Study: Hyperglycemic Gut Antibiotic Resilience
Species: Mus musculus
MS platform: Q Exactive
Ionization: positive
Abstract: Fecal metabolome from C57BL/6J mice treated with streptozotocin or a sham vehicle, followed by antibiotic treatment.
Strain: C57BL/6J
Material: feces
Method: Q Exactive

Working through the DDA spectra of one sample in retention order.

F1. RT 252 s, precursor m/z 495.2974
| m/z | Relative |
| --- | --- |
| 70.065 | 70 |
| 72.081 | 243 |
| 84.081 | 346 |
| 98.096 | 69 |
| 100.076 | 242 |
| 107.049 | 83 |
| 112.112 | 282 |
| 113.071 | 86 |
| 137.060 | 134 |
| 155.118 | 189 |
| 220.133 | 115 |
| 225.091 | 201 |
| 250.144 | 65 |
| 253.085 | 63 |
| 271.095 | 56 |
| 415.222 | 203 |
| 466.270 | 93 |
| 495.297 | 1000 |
Likely formula C28H38N4O4 ([M+H]+, ion C28H39N4O4+).
Peak assignments: 495.297 C28H39N4O4+ (precursor); 466.270 C27H36N3O4+; 271.095 C14H13N3O3+•; 253.085 C16H13O3+; 250.144 C14H20NO3+; 225.091 C15H13O2+; 220.133 C13H18NO2+; 155.118 C8H15N2O+; 137.060 C8H9O2+; 113.071 C5H9N2O+; 112.112 C7H14N+; 107.049 C7H7O+; 100.076 C5H10NO+; 98.096 C6H12N+; 84.081 C5H10N+; 72.081 C4H10N+; 70.065 C4H8N+
Possible structures for C28H38N4O4 [M+H]+ (probability): O=C1CC2NCCCNCCCCN(CCCN1)C(=O)CCc1ccc(O)c(c1)Oc1ccc2cc1 (in silico), p=13%; O=C1CC2NCCCNCCCCN(CCCN1)C(=O)C(Cc1ccc(O)cc1)c1cc2ccc1O (in silico), p=3%; none of these, p=84%

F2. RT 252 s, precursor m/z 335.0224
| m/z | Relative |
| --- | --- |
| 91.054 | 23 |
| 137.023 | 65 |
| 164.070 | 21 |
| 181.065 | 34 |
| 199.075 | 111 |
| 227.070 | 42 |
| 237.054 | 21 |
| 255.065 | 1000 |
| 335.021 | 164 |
Likely formula C15H10O7S ([M+H]+, ion C15H11O7S+).
Peak assignments: 335.021 C15H11O7S+ (precursor); 255.065 C15H11O4+; 227.070 C14H11O3+; 199.075 C13H11O2+; 137.023 C7H5O3+
Possible structures for C15H10O7S [M+H]+ (probability): [3-(4-hydroxyphenyl)-4-oxochromen-7-yl] hydrogen sulfate, O=c1c(-c2ccc(O)cc2)coc2cc(OS(=O)(=O)O)ccc12, p=19%; Daidzein 4'-sulfate, O=c1c(-c2ccc(OS(=O)(=O)O)cc2)coc2cc(O)ccc12, p=12%; none of these, p=69%

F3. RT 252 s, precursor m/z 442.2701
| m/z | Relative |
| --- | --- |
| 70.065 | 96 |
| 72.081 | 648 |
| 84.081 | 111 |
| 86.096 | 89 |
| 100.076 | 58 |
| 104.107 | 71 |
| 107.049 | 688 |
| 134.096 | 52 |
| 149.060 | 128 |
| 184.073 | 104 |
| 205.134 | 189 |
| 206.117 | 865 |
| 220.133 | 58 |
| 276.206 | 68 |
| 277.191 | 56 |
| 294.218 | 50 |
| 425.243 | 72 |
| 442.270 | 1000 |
Likely formula C25H35N3O4 ([M+H]+, ion C25H36N3O4+).
Peak assignments: 442.270 C25H36N3O4+ (precursor); 425.243 C25H33N2O4+; 294.218 C16H28N3O2+; 277.191 C16H25N2O2+; 276.206 C16H26N3O+; 220.133 C13H18NO2+; 206.117 C12H16NO2+; 205.134 C12H17N2O+; 184.073 C9H12O4+•; 149.060 C9H9O2+; 134.096 C9H12N+; 107.049 C7H7O+; 104.107 C5H14NO+; 100.076 C5H10NO+; 86.096 C5H12N+; 84.081 C5H10N+; 72.081 C4H10N+; 70.065 C4H8N+
Possible structures for C25H35N3O4 [M+H]+ (probability): NCCCCN(CCCNC(=O)CCc1ccc(O)cc1)C(=O)CCc1ccc(O)cc1 (in silico), p=17%; O=C(CCc1ccc(O)cc1)NCCCCNCCCNC(=O)CCc1ccc(O)cc1 (in silico), p=3%; none of these, p=80%

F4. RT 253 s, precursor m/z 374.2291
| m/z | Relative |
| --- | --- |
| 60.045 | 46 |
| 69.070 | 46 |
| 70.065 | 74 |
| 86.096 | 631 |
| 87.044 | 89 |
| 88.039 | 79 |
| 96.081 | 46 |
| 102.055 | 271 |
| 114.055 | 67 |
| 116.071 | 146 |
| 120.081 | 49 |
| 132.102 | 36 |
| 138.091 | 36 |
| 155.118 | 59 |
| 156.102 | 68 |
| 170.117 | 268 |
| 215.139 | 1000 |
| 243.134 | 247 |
Likely formula C17H31N3O6 ([M+H]+, ion C17H32N3O6+).
Peak assignments: 243.134 C11H19N2O4+; 215.139 C10H19N2O3+; 170.117 C9H16NO2+; 156.102 C8H14NO2+; 155.118 C8H15N2O+; 120.081 C8H10N+; 116.071 C5H10NO2+; 114.055 C5H8NO2+; 102.055 C4H8NO2+; 96.081 C6H10N+; 88.039 C3H6NO2+; 87.044 C4H7O2+; 86.096 C5H12N+; 70.065 C4H8N+; 69.070 C5H9+; 60.045 C2H6NO+

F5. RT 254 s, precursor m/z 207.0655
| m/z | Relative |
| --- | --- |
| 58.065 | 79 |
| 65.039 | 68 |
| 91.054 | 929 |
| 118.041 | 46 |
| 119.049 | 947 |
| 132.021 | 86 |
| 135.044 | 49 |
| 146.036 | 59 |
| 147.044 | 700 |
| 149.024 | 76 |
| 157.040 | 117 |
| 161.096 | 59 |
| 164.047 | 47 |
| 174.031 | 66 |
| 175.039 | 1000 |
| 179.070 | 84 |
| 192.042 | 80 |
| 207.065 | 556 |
The ion is C11H11O4+.
Peak assignments: 207.065 C11H11O4+ (precursor); 179.070 C10H11O3+; 175.039 C10H7O3+; 149.024 C8H5O3+; 147.044 C9H7O2+; 135.044 C8H7O2+; 119.049 C8H7O+; 91.054 C7H7+; 65.039 C5H5+
